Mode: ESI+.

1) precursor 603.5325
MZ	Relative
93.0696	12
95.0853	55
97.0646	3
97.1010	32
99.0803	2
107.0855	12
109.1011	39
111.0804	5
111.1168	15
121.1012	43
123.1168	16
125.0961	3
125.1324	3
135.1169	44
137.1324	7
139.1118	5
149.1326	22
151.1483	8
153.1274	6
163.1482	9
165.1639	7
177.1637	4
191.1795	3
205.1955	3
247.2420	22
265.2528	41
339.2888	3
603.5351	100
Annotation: Ion formula C39H71O4+; adduct and structure open. Retention 1689 s.

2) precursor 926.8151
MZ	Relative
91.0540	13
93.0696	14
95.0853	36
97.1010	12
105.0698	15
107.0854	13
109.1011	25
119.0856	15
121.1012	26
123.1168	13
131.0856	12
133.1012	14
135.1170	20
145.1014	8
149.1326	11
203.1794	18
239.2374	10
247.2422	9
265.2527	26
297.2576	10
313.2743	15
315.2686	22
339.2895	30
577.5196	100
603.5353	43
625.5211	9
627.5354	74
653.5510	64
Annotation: triacylglycerol; TG 56:5; C59H104O6; [M+NH4]+. Retention 1678 s.

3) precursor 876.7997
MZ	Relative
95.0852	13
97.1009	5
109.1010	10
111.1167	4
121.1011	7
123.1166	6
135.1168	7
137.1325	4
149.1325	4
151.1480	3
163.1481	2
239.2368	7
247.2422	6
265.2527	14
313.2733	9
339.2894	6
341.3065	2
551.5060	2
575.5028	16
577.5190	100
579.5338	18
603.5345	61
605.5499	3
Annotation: triacylglycerol; TG 52:2; C55H102O6; [M+NH4]+. Retention 1702 s.

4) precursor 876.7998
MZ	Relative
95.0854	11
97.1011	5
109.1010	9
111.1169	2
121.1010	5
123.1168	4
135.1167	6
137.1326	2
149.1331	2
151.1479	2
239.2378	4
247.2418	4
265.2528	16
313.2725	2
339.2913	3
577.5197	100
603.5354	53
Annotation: [M+NH4]+ of TG 52:2, C55H102O6 (rule-based lipid annotation). Retention 1683 s.

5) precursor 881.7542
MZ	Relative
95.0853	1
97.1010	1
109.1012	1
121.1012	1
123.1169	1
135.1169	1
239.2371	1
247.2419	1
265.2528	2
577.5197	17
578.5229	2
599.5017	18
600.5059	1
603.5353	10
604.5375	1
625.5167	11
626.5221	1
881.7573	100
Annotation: Ion C55H102NaO6+, likely [M+Na]+ of C55H102O6; structure open. Retention 1685 s.

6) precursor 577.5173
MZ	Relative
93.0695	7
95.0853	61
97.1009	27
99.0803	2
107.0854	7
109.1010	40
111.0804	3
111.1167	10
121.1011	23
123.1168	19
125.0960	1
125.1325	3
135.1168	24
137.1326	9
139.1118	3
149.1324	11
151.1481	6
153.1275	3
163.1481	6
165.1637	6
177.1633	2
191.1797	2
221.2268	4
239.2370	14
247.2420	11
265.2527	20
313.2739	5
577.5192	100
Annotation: Ion formula C37H69O4+; adduct and structure open. Retention 1699 s.

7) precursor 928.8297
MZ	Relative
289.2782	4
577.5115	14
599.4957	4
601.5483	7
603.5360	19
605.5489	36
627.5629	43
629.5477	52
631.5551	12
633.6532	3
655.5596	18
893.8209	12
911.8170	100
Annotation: [M+NH4]+ of TG 56:4, C59H106O6 (rule-based lipid annotation). Only the total of carbons and double bonds is known. Retention 1698 s.

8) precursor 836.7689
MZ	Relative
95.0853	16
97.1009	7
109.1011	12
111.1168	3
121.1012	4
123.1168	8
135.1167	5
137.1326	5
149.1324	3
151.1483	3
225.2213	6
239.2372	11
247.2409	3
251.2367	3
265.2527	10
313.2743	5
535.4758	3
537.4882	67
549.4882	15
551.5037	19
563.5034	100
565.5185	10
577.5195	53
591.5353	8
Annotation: Lipid: TG 49:1 (C52H98O6, [M+NH4]+). Retention 1679 s.

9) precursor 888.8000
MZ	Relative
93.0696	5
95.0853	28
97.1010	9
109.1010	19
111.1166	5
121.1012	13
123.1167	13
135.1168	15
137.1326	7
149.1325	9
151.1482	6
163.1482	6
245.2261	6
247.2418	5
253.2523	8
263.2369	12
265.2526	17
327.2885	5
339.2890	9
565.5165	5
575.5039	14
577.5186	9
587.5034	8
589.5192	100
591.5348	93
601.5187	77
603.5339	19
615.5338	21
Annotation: Level 3: TG 53:3 | C56H102O6 | [M+NH4]+. Retention 1682 s.

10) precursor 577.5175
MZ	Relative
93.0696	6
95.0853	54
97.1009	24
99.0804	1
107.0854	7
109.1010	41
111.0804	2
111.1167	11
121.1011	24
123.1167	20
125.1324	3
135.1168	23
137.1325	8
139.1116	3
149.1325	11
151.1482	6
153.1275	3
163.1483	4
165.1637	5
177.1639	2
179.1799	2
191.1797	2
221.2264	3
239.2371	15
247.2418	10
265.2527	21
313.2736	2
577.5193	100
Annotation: Ion formula C37H69O4+; adduct and structure open. Retention 1687 s.

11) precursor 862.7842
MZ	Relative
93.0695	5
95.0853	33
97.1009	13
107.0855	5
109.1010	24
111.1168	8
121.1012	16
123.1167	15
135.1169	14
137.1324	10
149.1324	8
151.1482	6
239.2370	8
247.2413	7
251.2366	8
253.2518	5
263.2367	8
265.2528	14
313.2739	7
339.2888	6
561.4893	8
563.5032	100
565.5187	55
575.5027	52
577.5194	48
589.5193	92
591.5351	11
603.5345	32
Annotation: Lipid: TG 51:2 (C54H100O6, [M+NH4]+). Retention 1681 s.

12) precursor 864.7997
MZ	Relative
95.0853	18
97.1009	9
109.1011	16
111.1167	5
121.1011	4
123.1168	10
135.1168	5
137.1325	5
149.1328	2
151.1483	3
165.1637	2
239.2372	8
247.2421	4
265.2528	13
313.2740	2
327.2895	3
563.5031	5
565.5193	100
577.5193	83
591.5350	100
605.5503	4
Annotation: [M+NH4]+ of TG 51:1, C54H102O6 (rule-based lipid annotation). Retention 1697 s.

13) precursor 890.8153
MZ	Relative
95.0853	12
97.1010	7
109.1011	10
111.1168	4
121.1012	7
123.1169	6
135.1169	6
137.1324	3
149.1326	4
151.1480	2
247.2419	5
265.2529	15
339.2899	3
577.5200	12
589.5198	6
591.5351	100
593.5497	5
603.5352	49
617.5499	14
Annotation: Lipid: TG 53:2 (C56H104O6, [M+NH4]+). Retention 1698 s.

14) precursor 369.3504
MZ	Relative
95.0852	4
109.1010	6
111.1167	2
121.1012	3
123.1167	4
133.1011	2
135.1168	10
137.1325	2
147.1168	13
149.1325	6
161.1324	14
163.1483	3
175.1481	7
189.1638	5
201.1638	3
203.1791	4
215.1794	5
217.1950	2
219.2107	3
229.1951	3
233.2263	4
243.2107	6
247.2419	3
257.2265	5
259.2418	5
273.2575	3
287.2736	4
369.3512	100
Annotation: Ion formula C27H45+; adduct and structure open. Retention 1690 s.

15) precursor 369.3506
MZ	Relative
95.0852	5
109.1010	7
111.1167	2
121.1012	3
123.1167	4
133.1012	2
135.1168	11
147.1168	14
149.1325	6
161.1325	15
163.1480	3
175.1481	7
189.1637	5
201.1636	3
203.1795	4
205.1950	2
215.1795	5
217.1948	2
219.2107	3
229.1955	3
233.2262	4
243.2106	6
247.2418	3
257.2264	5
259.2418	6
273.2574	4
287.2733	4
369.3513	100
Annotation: Ion formula C27H45+; adduct and structure open. Retention 1680 s.

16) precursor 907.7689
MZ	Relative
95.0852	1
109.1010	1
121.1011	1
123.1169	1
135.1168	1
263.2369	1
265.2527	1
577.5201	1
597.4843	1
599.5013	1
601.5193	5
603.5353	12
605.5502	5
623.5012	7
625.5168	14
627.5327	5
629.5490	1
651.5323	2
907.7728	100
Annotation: Ion C57H104NaO6+, likely [M+Na]+ of C57H104O6; structure open. Retention 1693 s.

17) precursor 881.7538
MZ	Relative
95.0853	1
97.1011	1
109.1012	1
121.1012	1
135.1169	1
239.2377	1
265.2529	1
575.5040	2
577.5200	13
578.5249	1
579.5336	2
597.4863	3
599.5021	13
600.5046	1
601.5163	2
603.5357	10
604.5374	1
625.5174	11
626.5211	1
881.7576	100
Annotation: Ion C55H102NaO6+, likely [M+Na]+ of C55H102O6; structure open. Retention 1695 s.

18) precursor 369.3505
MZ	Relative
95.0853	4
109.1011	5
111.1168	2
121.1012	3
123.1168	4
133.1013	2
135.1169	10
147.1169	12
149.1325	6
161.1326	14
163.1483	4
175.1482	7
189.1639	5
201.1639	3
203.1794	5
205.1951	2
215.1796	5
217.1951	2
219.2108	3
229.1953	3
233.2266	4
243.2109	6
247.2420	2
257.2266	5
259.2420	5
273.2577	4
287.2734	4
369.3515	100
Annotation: Ion formula C27H45+; adduct and structure open. Likely class: Steroids and steroid derivatives. Retention 1700 s.

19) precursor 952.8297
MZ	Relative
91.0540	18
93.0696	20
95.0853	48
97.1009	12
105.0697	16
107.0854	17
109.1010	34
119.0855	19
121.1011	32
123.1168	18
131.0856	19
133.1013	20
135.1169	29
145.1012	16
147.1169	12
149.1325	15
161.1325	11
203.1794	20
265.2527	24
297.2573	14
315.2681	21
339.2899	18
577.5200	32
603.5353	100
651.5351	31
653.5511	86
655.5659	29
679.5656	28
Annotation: Level 3: TG 58:6 | C61H106O6 | [M+NH4]+. Retention 1677 s.

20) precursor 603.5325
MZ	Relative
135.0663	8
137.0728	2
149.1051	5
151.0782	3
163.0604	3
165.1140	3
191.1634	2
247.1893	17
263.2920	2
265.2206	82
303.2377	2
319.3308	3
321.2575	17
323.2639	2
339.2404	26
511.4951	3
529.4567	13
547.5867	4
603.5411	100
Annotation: No annotation. Retention 1689 s.

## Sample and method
Organism or sample type: Homo sapiens
Acquired on: LTQ Velos ETD
Sample: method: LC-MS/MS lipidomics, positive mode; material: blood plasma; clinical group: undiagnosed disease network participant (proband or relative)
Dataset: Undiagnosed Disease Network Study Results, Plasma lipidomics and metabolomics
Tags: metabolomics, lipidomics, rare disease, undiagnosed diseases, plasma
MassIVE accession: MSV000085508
